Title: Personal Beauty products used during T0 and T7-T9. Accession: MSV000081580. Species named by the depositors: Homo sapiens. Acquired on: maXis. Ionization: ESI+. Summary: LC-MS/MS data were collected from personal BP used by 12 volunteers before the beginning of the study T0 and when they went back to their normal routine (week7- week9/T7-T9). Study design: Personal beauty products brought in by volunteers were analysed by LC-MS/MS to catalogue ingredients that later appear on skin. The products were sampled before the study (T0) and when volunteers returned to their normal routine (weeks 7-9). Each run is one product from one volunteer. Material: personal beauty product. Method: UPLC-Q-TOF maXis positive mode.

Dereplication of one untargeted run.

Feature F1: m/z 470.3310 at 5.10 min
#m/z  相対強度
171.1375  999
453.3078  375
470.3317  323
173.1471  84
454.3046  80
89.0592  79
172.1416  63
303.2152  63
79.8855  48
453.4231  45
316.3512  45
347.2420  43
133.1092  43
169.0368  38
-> C22H48NO9+; most likely C22H44O9 as [M+NH4]+. No structure assigned.
Candidates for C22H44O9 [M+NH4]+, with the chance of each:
  CCCCCCCC(=O)OCCOCCOCCOCCOCCOCCOCCO: 0.49
  CCCCC(CC)C(=O)OCCOCCOCCOCCOCCOCCOCCO: 0.25
  other: 0.26
Fragment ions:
  470.3317 C22H48NO9+ precursor
  454.3046 C21H44NO9+ (loss of CH4)
  453.3078 C22H45O9+ (loss of NH3)
  171.1375 C10H19O2+
  89.0592 C4H9O2+

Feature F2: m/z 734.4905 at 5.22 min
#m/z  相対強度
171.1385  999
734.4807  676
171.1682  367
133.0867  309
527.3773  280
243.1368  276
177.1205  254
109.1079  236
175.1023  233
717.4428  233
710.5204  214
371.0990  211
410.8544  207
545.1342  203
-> Not annotated.

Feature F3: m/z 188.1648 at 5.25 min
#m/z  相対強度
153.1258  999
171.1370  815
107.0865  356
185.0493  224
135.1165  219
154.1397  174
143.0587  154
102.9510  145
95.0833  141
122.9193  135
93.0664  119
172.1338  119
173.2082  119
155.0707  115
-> C10H22NO2+; most likely C10H21NO2 as [M+H]+. No structure assigned.
Candidates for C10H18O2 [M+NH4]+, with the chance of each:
  gamma-Decalactone, CCCCCCC1CCC(=O)O1: 0.12
  delta-Decalactone, CCCCCC1CCCC(=O)O1: 0.11
  other: 0.77
Fragment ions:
  172.1338 C9H18NO2+ (loss of CH4)
  171.1370 C10H19O2+ (loss of NH3)
  153.1258 C10H17O+ (loss of H2O + NH3)
  135.1165 C10H15+ (loss of 2 H2O + NH3)
  107.0865 C8H11+ (loss of C2H11NO2)

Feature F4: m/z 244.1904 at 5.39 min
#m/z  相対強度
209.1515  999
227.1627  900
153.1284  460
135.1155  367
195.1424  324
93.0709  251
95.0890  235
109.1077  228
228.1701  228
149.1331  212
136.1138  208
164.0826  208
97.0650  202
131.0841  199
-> The ion is C13H26NO3+.
Candidates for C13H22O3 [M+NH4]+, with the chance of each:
  Methyl dihydrojasmonate, CCCCCC1C(=O)CCC1CC(=O)OC: 0.25
  methyl 2-(3-hydroxy-2-pentylcyclopent-2-en-1-yl)acetate, CCCCCC1=C(O)CCC1CC(=O)OC: 0.04
  other: 0.71
Fragment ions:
  227.1627 C13H23O3+ (loss of NH3)
  209.1515 C13H21O2+ (loss of H2O + NH3)
  153.1284 C10H17O+ (loss of C3H9NO2)
  149.1331 C11H17+ (loss of C2H9NO3)
  135.1155 C10H15+
  131.0841 C10H11+
  97.0650 C6H9O+
  93.0709 C7H9+

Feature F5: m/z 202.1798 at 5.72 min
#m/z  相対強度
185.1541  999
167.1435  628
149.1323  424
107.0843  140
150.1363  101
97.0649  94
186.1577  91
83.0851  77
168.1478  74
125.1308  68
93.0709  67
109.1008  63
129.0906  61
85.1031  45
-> C11H24NO2+; most likely C11H20O2 as [M+NH4]+. No structure assigned.
Fragment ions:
  185.1541 C11H21O2+ (loss of NH3)
  167.1435 C11H19O+ (loss of H2O + NH3)
  149.1323 C11H17+ (loss of 2 H2O + NH3)
  129.0906 C7H13O2+ (loss of C4H11N)
  109.1008 C8H13+ (loss of C3H11NO2)
  107.0843 C8H11+ (loss of C3H13NO2)
  97.0649 C6H9O+
  93.0709 C7H9+
  83.0851 C6H11+

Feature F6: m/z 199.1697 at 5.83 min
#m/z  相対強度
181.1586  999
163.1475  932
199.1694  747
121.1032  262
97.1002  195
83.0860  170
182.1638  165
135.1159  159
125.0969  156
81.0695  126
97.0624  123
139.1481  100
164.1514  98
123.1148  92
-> The ion is C12H23O2+. Likely class: Lactones.
Fragment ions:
  199.1694 C12H23O2+ precursor
  181.1586 C12H21O+ (loss of H2O)
  163.1475 C12H19+ (loss of 2 H2O)
  139.1481 C10H19+ (loss of C2H4O2)
  135.1159 C10H15+ (loss of C2H8O2)
  125.0969 C8H13O+ (loss of C4H10O)
  97.1002 C7H13+
  83.0860 C6H11+
  81.0695 C6H9+

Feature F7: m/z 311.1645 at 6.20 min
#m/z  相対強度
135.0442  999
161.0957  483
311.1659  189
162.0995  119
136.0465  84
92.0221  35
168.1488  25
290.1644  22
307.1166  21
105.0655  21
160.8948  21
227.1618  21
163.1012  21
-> [M+H]+ of C20H22O3: Avobenzone, COc1ccc(C(=O)CC(=O)c2ccc(C(C)(C)C)cc2)cc1, or an isomer much like it. Likely class: Linear 1,3-diarylpropanoids.
Candidates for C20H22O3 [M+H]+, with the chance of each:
  Avobenzone, COc1ccc(C(=O)CC(=O)c2ccc(C(C)(C)C)cc2)cc1: 0.47
  other: 0.53
Fragment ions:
  311.1659 C20H23O3+ precursor
  161.0957 C11H13O+
  135.0442 C8H7O2+

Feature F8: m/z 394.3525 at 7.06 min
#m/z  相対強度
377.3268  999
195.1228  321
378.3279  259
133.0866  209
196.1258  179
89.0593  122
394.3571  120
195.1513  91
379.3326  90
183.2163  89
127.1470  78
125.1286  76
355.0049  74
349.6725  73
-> C21H48NO5+; most likely C21H44O5 as [M+NH4]+. No structure assigned. Likely class: Organooxygen compounds.
Candidates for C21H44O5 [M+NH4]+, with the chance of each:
  2-[2-[2-(2-tridecoxyethoxy)ethoxy]ethoxy]ethanol, CCCCCCCCCCCCCOCCOCCOCCOCCO: 0.24
  2-[2-[2-[2-(11-methyldodecoxy)ethoxy]ethoxy]ethoxy]ethanol, CC(C)CCCCCCCCCCOCCOCCOCCOCCO: 0.10
  CCCCCCCCCC(C)CCOCCOCCOCCOCCO (in silico): 0.03
  other: 0.63
Fragment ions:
  377.3268 C21H45O5+ (loss of NH3)
  195.1228 C8H19O5+
  127.1470 C9H19+
